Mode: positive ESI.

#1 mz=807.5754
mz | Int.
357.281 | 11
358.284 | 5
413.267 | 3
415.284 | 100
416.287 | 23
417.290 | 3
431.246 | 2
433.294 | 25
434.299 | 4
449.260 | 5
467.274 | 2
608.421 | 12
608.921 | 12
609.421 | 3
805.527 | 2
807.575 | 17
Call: Composition C48H80NaO8+; not identified further. Retention 406 s.
Assigned peaks: 807.575 = precursor; 357.281 = C24H37O2+

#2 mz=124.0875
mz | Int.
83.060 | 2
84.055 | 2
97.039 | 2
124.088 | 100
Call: Composition C6H10N3+; not identified further. Retention 807 s.
Assigned peaks: 124.088 = precursor; 84.055 = C3H6N3+; 83.060 = C4H7N2+

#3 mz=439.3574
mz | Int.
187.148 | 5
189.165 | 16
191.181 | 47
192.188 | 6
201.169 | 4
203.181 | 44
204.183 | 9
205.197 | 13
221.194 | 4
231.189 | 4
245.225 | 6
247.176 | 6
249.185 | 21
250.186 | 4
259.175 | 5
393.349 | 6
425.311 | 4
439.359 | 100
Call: Composition C30H47O2+; not identified further. Retention 566 s.
Assigned peaks: 439.359 = precursor; 393.349 = C29H45+; 249.185 = C16H25O2+; 245.225 = C18H29+; 205.197 = C15H25+; 203.181 = C15H23+; 191.181 = C14H23+; 189.165 = C14H21+; 187.148 = C14H19+
Possible structures for C30H48O3 [M+H-H2O]+ (probability): Maprounic acid b805169k075, CC1CCC2(C)CCC3(C)C(=CCC4C5(C)CCC(O)C(C)(C)C5CCC43C)C2C1C(=O)O, p=9%; Dulcioic acid, CC1C(C(=O)O)CCC2(C)CCC3(C)C(=CCC4C5(C)CCC(O)C(C)(C)C5CCC43C)C12, p=7%; not listed, p=84%

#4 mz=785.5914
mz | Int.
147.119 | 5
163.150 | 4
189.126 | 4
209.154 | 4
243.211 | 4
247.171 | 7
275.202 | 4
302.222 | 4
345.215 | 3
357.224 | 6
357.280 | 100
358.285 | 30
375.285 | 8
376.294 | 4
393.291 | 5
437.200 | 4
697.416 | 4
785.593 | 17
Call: Composition C48H81O8+; not identified further. Class: Steroids and steroid derivatives. Retention 414 s.
Assigned peaks: 785.593 = precursor; 357.280 = C24H37O2+; 275.202 = C18H27O2+; 247.171 = C16H23O2+; 243.211 = C18H27+; 209.154 = C13H21O2+
Possible structures for C24H40O4 [2M+H]+ (probability): ChenoDeoxyCholic acid, CC(CCC(=O)O)C1CCC2C3C(O)CC4CC(O)CCC4(C)C3CCC12C, p=30%; Deoxycholic acid, CC(CCC(=O)O)C1CCC2C3CCC4CC(O)CCC4(C)C3CC(O)C12C, p=13%; Hyodeoxycholic acid, CC(CCC(=O)O)C1CCC2C3CC(O)C4CC(O)CCC4(C)C3CCC12C, p=8%; CC(CCC(=O)O)C1CCC2C3CCC4CC(O)CCC4(C)C3C(O)CC12C, p=6%; 1beta,3alpha-Dihydroxy-5beta-cholan-24-oic Acid, CC(CCC(=O)O)C1CCC2C3CCC4CC(O)CC(O)C4(C)C3CCC12C, p=4%; not listed, p=39%

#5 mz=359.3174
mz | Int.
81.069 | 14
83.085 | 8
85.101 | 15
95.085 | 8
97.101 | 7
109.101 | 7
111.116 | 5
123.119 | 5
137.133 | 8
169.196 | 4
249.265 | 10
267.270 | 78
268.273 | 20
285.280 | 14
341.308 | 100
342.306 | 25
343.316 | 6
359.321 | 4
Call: Composition C21H43O4+; not identified further. Retention 640 s.
Assigned peaks: 341.308 = C21H41O3+; 285.280 = C18H37O2+; 267.270 = C18H35O+; 169.196 = C12H25+; 137.133 = C10H17+; 111.116 = C8H15+; 109.101 = C8H13+; 97.101 = C7H13+; 95.085 = C7H11+; 85.101 = C6H13+; 83.085 = C6H11+; 81.069 = C6H9+

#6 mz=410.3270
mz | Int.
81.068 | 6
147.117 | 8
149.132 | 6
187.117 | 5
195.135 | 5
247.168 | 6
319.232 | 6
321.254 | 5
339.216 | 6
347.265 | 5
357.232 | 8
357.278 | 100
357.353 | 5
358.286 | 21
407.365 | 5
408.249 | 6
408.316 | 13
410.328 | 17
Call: Composition C24H44NO4+; not identified further. Retention 410 s.
Assigned peaks: 410.328 = precursor; 357.278 = C24H37O2+; 149.132 = C11H17+; 147.117 = C11H15+
Possible structures for C24H40O4 [M+NH4]+ (probability): ChenoDeoxyCholic acid, CC(CCC(=O)O)C1CCC2C3C(O)CC4CC(O)CCC4(C)C3CCC12C, p=4%; Hyodeoxycholic acid, CC(CCC(=O)O)C1CCC2C3CC(O)C4CC(O)CCC4(C)C3CCC12C, p=3%; Deoxycholic acid, CC(CCC(=O)O)C1CCC2C3CCC4CC(O)CCC4(C)C3CC(O)C12C, p=3%; not listed, p=90%

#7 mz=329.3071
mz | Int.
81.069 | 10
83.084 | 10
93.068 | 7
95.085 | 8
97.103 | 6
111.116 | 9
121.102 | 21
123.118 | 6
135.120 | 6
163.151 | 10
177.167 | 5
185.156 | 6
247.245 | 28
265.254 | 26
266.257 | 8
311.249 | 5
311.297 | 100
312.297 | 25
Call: Likely formula C20H40O3 ([M+H]+, ion C20H41O3+). Class: Fatty Acyls. Retention 624 s.
Assigned peaks: 311.297 = C20H39O2+; 265.254 = C18H33O+; 123.118 = C9H15+; 121.102 = C9H13+; 111.116 = C8H15+; 97.103 = C7H13+; 95.085 = C7H11+; 93.068 = C7H9+; 83.084 = C6H11+; 81.069 = C6H9+
Possible structures for C20H40O3 [M+H]+ (probability): ethyl 12-hydroxyoctadecanoate, CCCCCCC(O)CCCCCCCCCCC(=O)OCC, p=9%; ethyl 10-hydroxyoctadecanoate, CCCCCCCCC(O)CCCCCCCCC(=O)OCC, p=7%; ethyl 9-hydroxyoctadecanoate, CCCCCCCCCC(O)CCCCCCCC(=O)OCC, p=6%; not listed, p=78%

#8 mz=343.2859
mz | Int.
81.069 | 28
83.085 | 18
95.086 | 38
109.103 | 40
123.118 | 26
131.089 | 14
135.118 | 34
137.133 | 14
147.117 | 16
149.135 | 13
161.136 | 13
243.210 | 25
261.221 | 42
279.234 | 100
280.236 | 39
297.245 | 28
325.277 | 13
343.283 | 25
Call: Composition C20H39O4+; not identified further. Class: Fatty Acyls. Retention 474 s.
Assigned peaks: 343.283 = precursor; 297.245 = C18H33O3+; 279.234 = C18H31O2+; 261.221 = C18H29O+; 243.210 = C18H27+; 147.117 = C11H15+; 137.133 = C10H17+; 123.118 = C9H15+; 109.103 = C8H13+; 95.086 = C7H11+; 83.085 = C6H11+; 81.069 = C6H9+

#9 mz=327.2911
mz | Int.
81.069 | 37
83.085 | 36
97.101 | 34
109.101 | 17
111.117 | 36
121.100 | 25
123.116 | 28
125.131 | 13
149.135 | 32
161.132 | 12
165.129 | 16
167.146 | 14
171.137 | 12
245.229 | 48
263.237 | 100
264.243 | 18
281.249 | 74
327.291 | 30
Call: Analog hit: FA 18:1 ethyl ester | [M+H]+ | delta +15.9949 | +O. So [M+H]+ of C20H38O3. The link is tentative. Retention 575 s.
Assigned peaks: 327.291 = precursor; 281.249 = C18H33O2+; 263.237 = C18H31O+; 171.137 = C10H19O2+; 165.129 = C11H17O+; 125.131 = C9H17+; 123.116 = C9H15+; 121.100 = C9H13+; 111.117 = C8H15+; 109.101 = C8H13+; 97.101 = C7H13+; 83.085 = C6H11+; 81.069 = C6H9+

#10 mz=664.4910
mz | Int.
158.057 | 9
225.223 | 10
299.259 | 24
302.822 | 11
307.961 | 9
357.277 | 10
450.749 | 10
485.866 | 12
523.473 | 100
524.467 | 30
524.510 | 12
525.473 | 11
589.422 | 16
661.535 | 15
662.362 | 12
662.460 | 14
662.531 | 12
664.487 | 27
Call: Level 3: PE 30:0 | C35H70NO8P | [M+H]+. Only the total of carbons and double bonds is known. Retention 764 s.
Assigned peaks: 664.487 = precursor; 589.422 = C32H62O7P+; 524.467 = C32H62NO4+; 523.473 = C33H63O4+; 357.277 = C24H37O2+; 299.259 = C18H35O3+; 225.223 = C15H29O+; 158.057 = C3H13NO4P+

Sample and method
Organism: Mus musculus
Mass spectrometer: maXis
Preparation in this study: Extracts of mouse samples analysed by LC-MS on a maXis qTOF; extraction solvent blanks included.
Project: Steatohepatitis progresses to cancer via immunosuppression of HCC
